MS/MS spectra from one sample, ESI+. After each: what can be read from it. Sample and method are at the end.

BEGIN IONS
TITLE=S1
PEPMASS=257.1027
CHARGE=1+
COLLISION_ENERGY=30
69.0708 1 C5H9+
98.0603 1 C5H8NO+
99.1290 1
116.0706 4
123.0443 3 C7H7O2+
137.0230 1
140.0682 9
163.0388 1
182.0968 1
186.1023 15 C11H12N3+ (C2HNO2 lost)
210.0912 1
211.0483 1
214.0971 19 C12H12N3O+ (HNCO lost)
257.1030 100 C13H13N4O2+ precursor
END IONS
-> Ion C13H13N4O2+, likely [M+H]+ of C13H12N4O2; structure open. Likely class: Pteridines and derivatives. Estimated probability 0.98. It comes off at 8.7 min.
Chance of each structure for C13H12N4O2 [M+H]+: Lumiflavin, Cc1cc2nc3c(O)nc(=O)nc-3n(C)c2cc1C 44%; something else 56%

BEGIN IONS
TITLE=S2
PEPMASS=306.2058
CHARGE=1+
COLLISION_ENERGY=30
57.0707 3
85.0651 6 C5H9O+
105.0331 4
123.1168 6 C9H15+
149.0596 43 C9H9O2+
150.0627 3
166.0861 32 C9H12NO2+
184.1692 3
206.1174 100 C12H16NO2+
207.1206 9
250.1439 3
266.0773 4
306.2061 96 C18H28NO3+ precursor
END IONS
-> Ion C18H28NO3+, likely [M+H]+ of C18H27NO3; structure open. Likely class: Benzene and substituted derivatives. Estimated probability 0.99. It comes off at 8.7 min.
Chance of each structure for C18H27NO3 [M+H]+: CC1(C)CC(O)CC(C)(C)N1CCOC(=O)c1ccccc1 (in silico) 20%; something else 80%

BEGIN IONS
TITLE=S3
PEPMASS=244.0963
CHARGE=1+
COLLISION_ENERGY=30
57.0706 3 C4H9+
70.0658 3 C4H8N+
86.0969 3
112.0506 3
113.0347 4
172.0753 4 C11H10NO+ (C3H4O2 lost)
197.0898 2
198.0914 8 C13H12NO+ (CH2O2 lost)
199.0630 9 C12H9NO2+•
200.0701 7 C12H10NO2+ (C2H4O lost)
216.1016 66 C13H14NO2+ (CO lost)
217.1060 4
226.0864 3 C14H12NO2+ (H2O lost)
244.0965 100 C14H14NO3+ precursor
END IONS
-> Ion C14H14NO3+, likely [M+H]+ of C14H13NO3; structure open. Estimated probability 0.97. It comes off at 8.7 min.
Chance of each structure for C14H13NO3 [M+H]+: 9-(2-hydroxyethyl)carbazole-3,6-diol, OCCn1c2ccc(O)cc2c2cc(O)ccc21 21%; 9-(2-hydroxyethyl)carbazole-2,7-diol, OCCn1c2cc(O)ccc2c2ccc(O)cc21 14%; 9-(2-hydroxyethyl)carbazole-2,3-diol, OCCn1c2ccccc2c2cc(O)c(O)cc21 11%; 9-(2-hydroxyethyl)carbazole-3,4-diol, OCCn1c2ccccc2c2c(O)c(O)ccc21 5%; 9-(2-hydroxyethyl)carbazole-4,5-diol, OCCn1c2cccc(O)c2c2c(O)cccc21 3%; something else 46%

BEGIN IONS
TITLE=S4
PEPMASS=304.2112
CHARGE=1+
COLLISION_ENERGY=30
60.0815 13 C3H10N+
85.0288 100 C4H5O2+
97.1012 3
103.0394 5 C4H7O3+
125.0962 16 C8H13O+
143.1059 2
144.1011 5
145.0493 17 C6H9O4+
227.1274 8 C12H19O4+ (C3H11NO lost)
245.1377 7
304.2114 53 C15H30NO5+ precursor
END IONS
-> [M+H]+ of CAR 8:0;O, C15H29NO5 (rule-based lipid annotation). Only the carbons, unsaturation and extra oxygens of the chain are known. It comes off at 8.7 min.

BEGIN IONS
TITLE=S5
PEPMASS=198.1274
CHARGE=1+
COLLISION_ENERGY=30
69.0705 3
74.0969 3
91.0546 100 C7H7+
92.0578 5
106.0653 4 C7H8N+ (C7H8 lost)
111.1169 2
125.0025 2
181.1009 7 C14H13+ (NH3 lost)
198.1276 11 C14H16N+ precursor
END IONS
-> Ion formula C14H16N+; adduct and structure open. Likely class: Benzene and substituted derivatives. Estimated probability 1.00. It comes off at 8.8 min.

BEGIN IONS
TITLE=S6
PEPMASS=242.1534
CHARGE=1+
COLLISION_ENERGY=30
74.0605 4
91.0545 100 C7H7+
92.0578 4
134.0963 6 C9H12N+
150.0911 14 C9H12NO+ (C7H8 lost)
181.1009 16 C14H13+ (C2H7NO lost)
242.1534 41 C16H20NO+ precursor
END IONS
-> Ion formula C16H20NO+; adduct and structure open. Likely class: Benzene and substituted derivatives. Estimated probability 1.00. It comes off at 8.8 min.

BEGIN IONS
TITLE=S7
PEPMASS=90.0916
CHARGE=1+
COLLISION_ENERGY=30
70.0657 6
72.0449 13
72.0813 100 C4H10N+ (H2O lost)
73.0847 2
90.0917 66 C4H12NO+ precursor
END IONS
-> Ion C4H12NO+, likely [M+H]+ of C4H11NO; structure open. Likely class: Organonitrogen compounds. Estimated probability 0.95. It comes off at 8.9 min.
Chance of each structure for C4H11NO [M+H]+: Dimethylethanolamine, CN(C)CCO 46%; something else 54%

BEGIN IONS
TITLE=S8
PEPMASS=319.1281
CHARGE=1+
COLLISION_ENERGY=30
197.1159 4
226.0741 6
229.0968 17 C13H13N2O2+ (C3H6O3 lost)
241.0971 91 C14H13N2O2+ (C2H6O3 lost)
255.1124 18 C15H15N2O2+ (CH2O2 + H2O lost)
256.0963 51 C15H14NO3+ (CH5NO2 lost)
283.0791 6
283.1075 100 C16H15N2O3+ (2 H2O lost)
284.1126 6
END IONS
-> Ion C16H19N2O5+, likely [M+H]+ of C16H18N2O5; structure open. Estimated probability 0.97. It comes off at 8.9 min.
Chance of each structure for C16H18N2O5 [M+H]+: C=CC1=C(C)C(=O)NC1(O)C=C1NC(=O)C(CCC(=O)O)=C1C 19%; C=CC1=C(C)C(=O)NC1=CC1(O)NC(=O)C(CCC(=O)O)=C1C 8%; C=CC1=C(C)C(O)(C=C2NC(=O)C(CCC(=O)O)=C2C)NC1=O 6%; something else 67%

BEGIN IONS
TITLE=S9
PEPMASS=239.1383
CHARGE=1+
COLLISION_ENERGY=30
84.0812 4
89.0600 4
130.0862 5 C6H12NO2+
131.0852 3
132.0887 5
134.0963 100 C9H12N+
135.0997 4
197.1282 36 C10H17N2O2+ (C2H2O lost)
239.1393 8 C12H19N2O3+ precursor
END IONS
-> Ion C12H19N2O3+, likely [M+H]+ of C12H18N2O3; structure open. Likely class: Carboxylic acids and derivatives. Estimated probability 0.97. It comes off at 9.0 min.
Chance of each structure for C12H18N2O3 [M+H]+: CC(=O)NC(CCCCn1cccc1)C(=O)O (in silico) 20%; something else 80%

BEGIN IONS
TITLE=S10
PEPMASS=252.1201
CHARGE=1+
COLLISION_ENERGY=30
59.0499 17 C3H7O+
59.9234 1
83.0863 2 C6H11+
86.0968 7 C5H12N+
104.1073 15 C5H14NO+
107.9544 2
136.0616 3 C4H10NO4+
147.0805 3 C10H11O+
193.0863 7 C11H13O3+ (H6NNaO lost)
205.9273 4
211.1441 7
233.1524 3
239.1032 2
252.1204 100 C11H19NNaO4+ precursor
END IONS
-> Ion formula C11H19NNaO4+; adduct and structure open. Likely class: Carboxylic acids and derivatives. Another ion of the same compound would help confirm this. Estimated probability 0.98. It comes off at 9.0 min.

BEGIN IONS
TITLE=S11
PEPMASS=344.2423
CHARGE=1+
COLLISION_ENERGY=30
62.0609 6 C2H8NO+
81.0705 3
102.0916 100 C5H12NO+
123.1168 23 C9H15+
128.1073 2
344.2426 28 C18H34NO5+ precursor
END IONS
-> Ion C18H34NO5+, likely [M+H]+ of C18H33NO5; structure open. Likely class: Fatty Acyls. Estimated probability 0.95. It comes off at 9.1 min.
Chance of each structure for C18H33NO5 [M+H]+: CCCOC(=O)CCC(=O)OC1CC(C)(C)N(CCO)C(C)(C)C1 (in silico) 7%; CC(C)OC(=O)CCC(=O)OC1CC(C)(C)N(CCO)C(C)(C)C1 (in silico) 4%; something else 89%

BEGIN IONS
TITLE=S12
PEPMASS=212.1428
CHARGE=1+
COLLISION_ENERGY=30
70.0657 7 C4H8N+
86.0970 8 C5H12N+
91.0545 100 C7H7+
98.0604 5
109.1014 6 C8H13+
120.0809 13 C8H10N+ (C7H8 lost)
124.0757 5
146.9611 5
166.0860 15
181.1013 11 C14H13+ (CH5N lost)
184.0968 6
185.0708 4
194.0809 7
212.1435 45 C15H18N+ precursor
END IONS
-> Ion C15H18N+, likely [M+H]+ of C15H17N; structure open. Likely class: Benzene and substituted derivatives. Estimated probability 0.94. It comes off at 9.1 min.
Chance of each structure for C15H17N [M+H]+: dibemethine, CN(Cc1ccccc1)Cc1ccccc1 44%; something else 56%

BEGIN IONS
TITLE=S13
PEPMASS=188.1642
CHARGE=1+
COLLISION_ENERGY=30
72.0449 46 C3H6NO+
83.0862 13 C6H11+
86.0968 10 C5H12N+
88.0220 34
96.0446 13
114.0912 10 C6H12NO+ (C4H10O lost)
125.0962 12 C8H13O+ (C2H9NO lost)
142.1225 25 C8H16NO+ (C2H6O lost)
146.0598 9
147.9299 10
160.0967 15
170.1172 17
170.1537 100 C10H20NO+ (H2O lost)
188.1644 64 C10H22NO2+ precursor
END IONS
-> Ion formula C10H22NO2+; adduct and structure open. Estimated probability 0.99. It comes off at 9.1 min.

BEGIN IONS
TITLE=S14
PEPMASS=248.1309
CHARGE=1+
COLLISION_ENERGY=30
57.0342 5 C3H5O+
67.0548 5 C5H7+
72.0449 9 C3H6NO+
76.0222 4 C2H6NS+
104.1073 4
105.0008 5 C3H5O2S+
109.1015 9 C8H13+
122.0270 59 C3H8NO2S+
127.1117 47 C8H15O+
156.0652 13 C7H10NO3+ (C4H12S lost)
159.0836 100 C8H15OS+ (C3H7NO2 lost)
160.0871 7
202.0531 4
231.0971 41
END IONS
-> Ion C11H22NO3S+, likely [M+H]+ of C11H21NO3S; structure open. Likely class: Carboxylic acids and derivatives. Estimated probability 0.95. It comes off at 9.1 min.
Chance of each structure for C11H21NO3S [M+H]+: CCCCCC(=O)CCSCC(N)C(=O)O (in silico) 10%; something else 90%

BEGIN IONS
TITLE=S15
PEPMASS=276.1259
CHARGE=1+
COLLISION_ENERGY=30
67.0549 12 C5H7+
88.0398 11 C3H6NO2+
95.0858 61 C7H11+
109.1014 100 C8H13+
119.0855 12 C9H11+
120.0114 40 C3H6NO2S+
122.0269 55 C3H8NO2S+
126.1277 45 C8H16N+
137.0959 39 C9H13O+
155.1068 25 C9H15O2+
160.0601 12 C6H10NO4+
214.0717 34
259.0937 19
276.1275 22 C12H22NO4S+ precursor
END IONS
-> Ion C12H22NO4S+, likely [M+H]+ of C12H21NO4S; structure open. Estimated probability 0.75. It comes off at 9.2 min.

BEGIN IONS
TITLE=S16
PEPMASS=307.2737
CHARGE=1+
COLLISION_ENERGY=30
72.0813 9 C4H10N+
89.1077 14 C4H13N2+
219.1741 100 C15H23O+ (C4H12N2 lost)
220.1773 9
END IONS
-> Ion C19H35N2O+, likely [M+H]+ of C19H34N2O; structure open. Likely class: Benzene and substituted derivatives. Estimated probability 0.99. It comes off at 9.2 min.
Chance of each structure for C19H34N2O [M+H]+: CN(C)CCNCc1cc(C(C)(C)C)c(O)c(C(C)(C)C)c1 22%; CC(C)(C)c1cc(CNCCCCN)cc(C(C)(C)C)c1O (in silico) 10%; something else 68%

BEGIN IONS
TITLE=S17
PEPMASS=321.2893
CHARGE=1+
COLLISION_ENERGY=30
86.0968 10 C5H12N+
103.1232 17 C5H15N2+
219.1741 100 C15H23O+
220.1778 9
END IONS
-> Ion C20H37N2O+, likely [M+H]+ of C20H36N2O; structure open. Likely class: Benzene and substituted derivatives. Estimated probability 0.90. It comes off at 9.4 min.
Chance of each structure for C20H36N2O [M+H]+: CC(C)(C)c1cc(CNCCCCCN)cc(C(C)(C)C)c1O (in silico) 9%; CN(C)CCCNCc1cc(C(C)(C)C)c(O)c(C(C)(C)C)c1 (in silico) 6%; something else 85%

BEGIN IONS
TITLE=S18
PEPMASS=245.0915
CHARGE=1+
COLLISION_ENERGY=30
57.0706 4
113.0346 5 C4H5N2O2+
170.0599 100 C11H8NO+ (C2H5NO2 lost)
171.0634 7
END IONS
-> Ion C13H13N2O3+, likely [M+H]+ of C13H12N2O3; structure open. Likely class: Carboxylic acids and derivatives. Estimated probability 0.95. It comes off at 9.5 min.
Chance of each structure for C13H12N2O3 [M+H]+: 2-[3-(1H-indol-2-yl)prop-2-enoylamino]acetic acid, O=C(O)CNC(=O)C=Cc1cc2ccccc2[nH]1 29%; Indolyl-3-acryloylglycine, O=C(O)CNC(=O)C=Cc1c[nH]c2ccccc12 22%; something else 49%

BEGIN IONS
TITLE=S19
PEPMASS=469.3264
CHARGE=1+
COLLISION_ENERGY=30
102.0916 100 C5H12NO+
107.0431 2
123.1169 18 C9H15+
168.1381 4 C10H18NO+
199.8164 2
286.1652 5 C14H24NO5+
469.3277 44 C25H45N2O6+ precursor
END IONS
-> Ion formula probably C25H45N2O6+. Estimated probability 0.52. It comes off at 9.5 min.

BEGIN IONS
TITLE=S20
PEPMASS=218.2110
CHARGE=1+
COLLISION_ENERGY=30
57.0704 1 C4H9+
70.0657 1 C4H8N+
71.0860 1 C5H11+
88.0760 4 C4H10NO+
102.0915 1 C5H12NO+
106.0864 4 C4H12NO2+
174.1855 1 C10H24NO+ (C2H4O lost)
200.2007 5 C12H26NO+ (H2O lost)
218.2110 100 C12H28NO2+ precursor
END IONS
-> Ion formula C12H28NO2+; adduct and structure open. Likely class: Organonitrogen compounds. Estimated probability 1.00. It comes off at 9.6 min.

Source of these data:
Species: Mus musculus
Acquired on: Thermo Q Exactive Orbitrap
Run details: strain: C57BL/6; method: positive mode; treatment: unilateral ischemia-reperfusion (UIR); material: kidney; time: day 21 after surgery
Title: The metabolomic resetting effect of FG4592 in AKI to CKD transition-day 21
